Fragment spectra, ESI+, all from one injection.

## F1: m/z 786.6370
645.6185 : 46 [C43H81O3+ loss of C2H8NO4P] | 184.0740 : 1000 [C5H15NO4P+] | 91.9493 : 69 | 86.0968 : 33 | 85.1015 : 108 [C6H13+] | 71.0858 : 159 [C5H11+] | 57.0704 : 143 [C4H9+] | 57.0340 : 53 [C3H5O+]
Annotation: [M+H]+ of PE O-40:2, C45H88NO7P. Observed at 16.9 min. Energy setting: 27.5.

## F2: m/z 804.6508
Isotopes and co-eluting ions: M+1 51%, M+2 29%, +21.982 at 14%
773.6035 : 30 | 621.4817 : 48 | 598.3708 : 39 | 393.0752 : 32 | 288.1483 : 32 | 260.7990 : 33 | 186.0791 : 66 | 185.0769 : 38 | 184.0741 : 1000 [C5H15NO4P+] | 146.9826 : 39 | 91.9527 : 124 | 86.0970 : 50 [C5H12N+]
Annotation: Ion C45H91NO8P+, likely [M+H]+ of C45H90NO8P; structure open. Likely class: Glycerophospholipids. Observed at 15.8 min. Energy setting: 27.5.

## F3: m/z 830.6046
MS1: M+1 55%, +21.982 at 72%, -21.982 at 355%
830.6021 : 103 [C47H86NNaO7P+ (precursor)] | 689.5798 : 98 | 641.4690 : 99 [C38H67NaO4P+ loss of C9H19NO3] | 545.4966 : 86 | 428.3322 : 89 | 346.9170 : 85 | 268.2183 : 103 | 185.0775 : 152 | 184.0739 : 1000 | 164.0097 : 177 [C2H8NNaO4P+] | 91.9520 : 368
Annotation: The ion is C47H86NNaO7P+. Another ion of the same compound would help confirm this. Observed at 16.4 min. Energy setting: 27.5.

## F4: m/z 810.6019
751.5846 : 234 | 627.5903 : 802 | 626.5853 : 76 | 587.5928 : 36 | 264.2694 : 223 [C18H34N+] | 184.0739 : 1000 [C5H15NO4P+] | 146.9822 : 225 | 87.1003 : 30 | 86.0966 : 234 [C5H12N+]
Annotation: Ion C46H85NO8P+, likely [M+H]+ of C46H84NO8P; structure open. Likely class: Glycerophospholipids. Observed at 15.3 min. Energy setting: 27.5.

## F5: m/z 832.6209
649.5137 : 239 [C36H74O7P+ loss of C13H13N] | 505.1380 : 80 | 448.3554 : 97 | 417.3674 : 91 | 385.2737 : 300 | 185.0776 : 109 | 184.0738 : 1000 [C5H15NO4P+] | 146.9819 : 180 | 103.0323 : 83 | 97.1273 : 74 | 93.0703 : 87 [C7H9+] | 91.9514 : 212 | 86.0968 : 104 [C5H12N+]
Annotation: The ion is C49H87NO7P+. Observed at 16.1 min. Energy setting: 27.5.

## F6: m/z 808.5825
749.5059 : 30 | 667.6006 : 58 [C43H80NaO3+ loss of CH4NO5P] | 625.5145 : 46 | 184.0739 : 1000 | 146.9823 : 150 [C2H5NaO4P+] | 111.1174 : 67 [C8H15+] | 109.1018 : 34 | 97.1013 : 123 [C7H13+] | 95.0859 : 49 [C7H11+] | 91.9526 : 75 | 86.0967 : 94 [C5H12N+] | 85.1015 : 77 [C6H13+] | 83.0857 : 103 [C6H11+] | 71.0858 : 141 [C5H11+] | 69.0702 : 104 [C5H9+] | 57.0704 : 133 [C4H9+] | 57.0340 : 42 [C3H5O+]
Annotation: The ion is C44H84NNaO8P+. Another ion of the same compound would help confirm this. Observed at 15.0 min. Energy setting: 27.5.

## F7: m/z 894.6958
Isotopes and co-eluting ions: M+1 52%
184.0738 : 1000 [C5H15NO4P+] | 146.9818 : 31 | 91.9507 : 85 | 86.0965 : 40 [C5H12N+]
Annotation: Ion C52H97NO8P+, likely [M+H]+ of C52H96NO8P; structure open. Observed at 17.3 min. Energy setting: 27.5.

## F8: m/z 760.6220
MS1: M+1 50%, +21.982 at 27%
647.2460 : 31 | 619.6063 : 246 [C41H79O3+ loss of C2H8NO4P] | 308.2971 : 38 | 278.2021 : 30 | 265.2538 : 40 | 184.0739 : 1000 [C5H15NO4P+] | 141.0904 : 31 | 113.1329 : 51 [C8H17+] | 99.1173 : 83 [C7H15+] | 91.9551 : 65 | 91.9489 : 88 | 86.0967 : 32 | 85.1014 : 499 [C6H13+] | 71.0859 : 684 [C5H11+] | 69.0700 : 33 | 57.0704 : 614 [C4H9+] | 57.0339 : 227 [C3H5O+]
Annotation: The ion is C43H87NO7P+. Likely class: Glycerophospholipids. Observed at 16.5 min. Energy setting: 27.5.

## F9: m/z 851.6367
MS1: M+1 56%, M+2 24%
792.5633 : 55 [C44H84KNO6P+ loss of C3H9N] | 185.0784 : 106 | 184.0739 : 1000 | 162.9560 : 300 [C2H5KO4P+] | 91.9530 : 111 | 86.0967 : 213 [C5H12N+]
Annotation: [M+K]+ of SM 42:2;O2, C47H93N2O6P. Another ion of the same compound would help confirm this. Observed at 14.9 min. Energy setting: 27.5.

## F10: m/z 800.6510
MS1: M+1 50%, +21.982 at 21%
184.0740 : 1000 [C5H15NO4P+] | 86.0966 : 32
Annotation: Ion C46H91NO7P+, likely [M+H]+ of C46H90NO7P; structure open. Likely class: Glycerophospholipids. Observed at 15.1 min. Energy setting: 27.5.

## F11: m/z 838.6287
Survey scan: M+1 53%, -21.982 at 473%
779.5556 : 146 [C43H81NaO8P+ loss of C3H9N] | 655.5598 : 434 | 633.5881 : 214 | 500.2940 : 31 | 438.1858 : 33 | 184.0741 : 605 | 146.9823 : 1000 [C2H5NaO4P+] | 97.1021 : 31 | 95.0861 : 42 [C7H11+] | 91.9516 : 150 | 86.0967 : 347 [C5H12N+]
Annotation: The ion is C46H90NNaO8P+. Likely class: Glycerophospholipids. Another ion of the same compound would help confirm this. Observed at 15.2 min. Energy setting: 27.5.

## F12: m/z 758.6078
339.2903 : 169 [C21H39O3+] | 184.0739 : 1000 [C5H15NO4P+] | 91.9494 : 51
Annotation: The ion is C43H85NO7P+. Observed at 16.3 min. Energy setting: 27.5.

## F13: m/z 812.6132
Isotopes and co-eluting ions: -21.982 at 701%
812.6143 : 51 [C44H88NNaO8P+ (precursor)] | 753.5457 : 115 [C41H79NaO8P+ loss of C3H9N] | 629.5501 : 317 | 607.5673 : 212 | 469.2705 : 48 [C23H43NaO6P+] | 185.0766 : 59 | 184.0740 : 782 | 146.9823 : 1000 [C2H5NaO4P+] | 95.0862 : 35 | 86.0967 : 296 [C5H12N+] | 71.0861 : 39
Annotation: The ion is C44H88NNaO8P+. Likely class: Glycerophospholipids. Another ion of the same compound would help confirm this. Observed at 14.9 min. Energy setting: 27.5.

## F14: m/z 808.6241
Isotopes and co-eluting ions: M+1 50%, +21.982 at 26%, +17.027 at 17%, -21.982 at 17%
448.3586 : 351 [C24H51NO4P+] | 361.2750 : 530 [C23H37O3+] | 350.3811 : 96 [C24H48N+] | 203.1804 : 128 [C15H23+] | 184.0740 : 1000 [C5H15NO4P+] | 171.1180 : 71 [C13H15+] | 146.9820 : 120 | 133.1015 : 128 [C10H13+] | 129.0551 : 133 [C6H9O3+] | 121.1016 : 146 [C9H13+] | 119.0860 : 147 [C9H11+] | 117.0706 : 114 [C9H9+] | 109.1018 : 92 [C8H13+] | 107.0861 : 80 [C8H11+] | 105.0705 : 80 [C8H9+] | 95.0860 : 146 [C7H11+] | 93.0704 : 138 [C7H9+] | 91.9522 : 227 | 91.0546 : 185 [C7H7+] | 81.0701 : 153 [C6H9+] | 79.0546 : 70 [C6H7+] | 67.0546 : 220 [C5H7+]
Annotation: [M+H]+ of PE O-42:5, C47H86NO7P. Observed at 16.4 min. Energy setting: 27.5.

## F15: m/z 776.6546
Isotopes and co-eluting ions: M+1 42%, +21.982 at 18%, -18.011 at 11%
184.0740 : 1000 [C5H15NO4P+] | 91.9539 : 52 | 91.9482 : 47 | 86.0967 : 41 [C5H12N+]
Annotation: [M+H]+ of PC O-36:0, C44H90NO7P. Observed at 16.2 min. Energy setting: 27.5.

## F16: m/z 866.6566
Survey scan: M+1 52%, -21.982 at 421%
683.5988 : 586 | 661.6171 : 283 | 652.6080 : 200 | 619.3885 : 202 | 333.9497 : 191 | 184.0747 : 730 | 146.9820 : 1000 [C2H5NaO4P+] | 91.9508 : 649 | 86.0971 : 438 [C5H12N+]
Annotation: [M+Na]+ of PC 40:1, C48H94NO8P. Observed at 16.8 min. Energy setting: 27.5.

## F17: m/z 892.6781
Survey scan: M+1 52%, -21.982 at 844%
892.6803 : 218 [C50H96NNaO8P+ (precursor)] | 709.6115 : 613 | 687.6175 : 198 | 415.6530 : 135 | 299.7294 : 132 | 257.2945 : 117 | 226.8055 : 139 | 216.2533 : 131 | 184.0740 : 358 | 146.9821 : 1000 [C2H5NaO4P+] | 115.8728 : 124 | 101.9691 : 116 | 91.9531 : 564 | 91.9473 : 228 | 86.0966 : 329 [C5H12N+]
Annotation: [M+Na]+ of PC 42:2, C50H96NO8P. Another ion of the same compound would help confirm this. Observed at 17.3 min. Energy setting: 27.5.

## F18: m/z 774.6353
301.0616 : 46 | 300.0622 : 39 | 299.0624 : 91 | 295.1039 : 39 | 241.0929 : 78 | 240.0964 : 69 | 239.0955 : 235 | 227.0408 : 37 | 226.0450 : 39 | 225.0434 : 161 | 221.0847 : 44 | 184.0740 : 1000 [C5H15NO4P+] | 167.0560 : 115 | 149.0454 : 33 | 91.0575 : 42 | 86.0967 : 34
Annotation: [M+H]+ of PC O-36:1, C44H88NO7P. Observed at 14.9 min. Energy setting: 27.5.

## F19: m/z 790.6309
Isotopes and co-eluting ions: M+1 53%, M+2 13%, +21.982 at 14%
184.0740 : 1000 [C5H15NO4P+] | 86.0967 : 39
Annotation: The ion is C44H89NO8P+. Likely class: Glycerophospholipids. Observed at 14.9 min. Energy setting: 27.5.

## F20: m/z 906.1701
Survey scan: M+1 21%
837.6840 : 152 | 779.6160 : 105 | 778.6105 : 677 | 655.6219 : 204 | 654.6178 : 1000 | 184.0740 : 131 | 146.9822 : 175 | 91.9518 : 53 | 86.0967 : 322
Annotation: Unassigned. Observed at 16.8 min. Energy setting: 27.5.

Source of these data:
Organism: Mus musculus
Mass spectrometer: Thermo Q Exactive Orbitrap
Study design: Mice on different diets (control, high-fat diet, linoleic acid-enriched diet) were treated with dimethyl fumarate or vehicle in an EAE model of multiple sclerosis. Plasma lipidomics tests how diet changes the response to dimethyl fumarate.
Sample metadata: medium: high-fat diet; material: blood plasma; treatment: dimethyl fumarate; chromatography: Reversed phase; Thermo Acclaim C30 (150 x 2.1mm,3um); diet: HFD
Study: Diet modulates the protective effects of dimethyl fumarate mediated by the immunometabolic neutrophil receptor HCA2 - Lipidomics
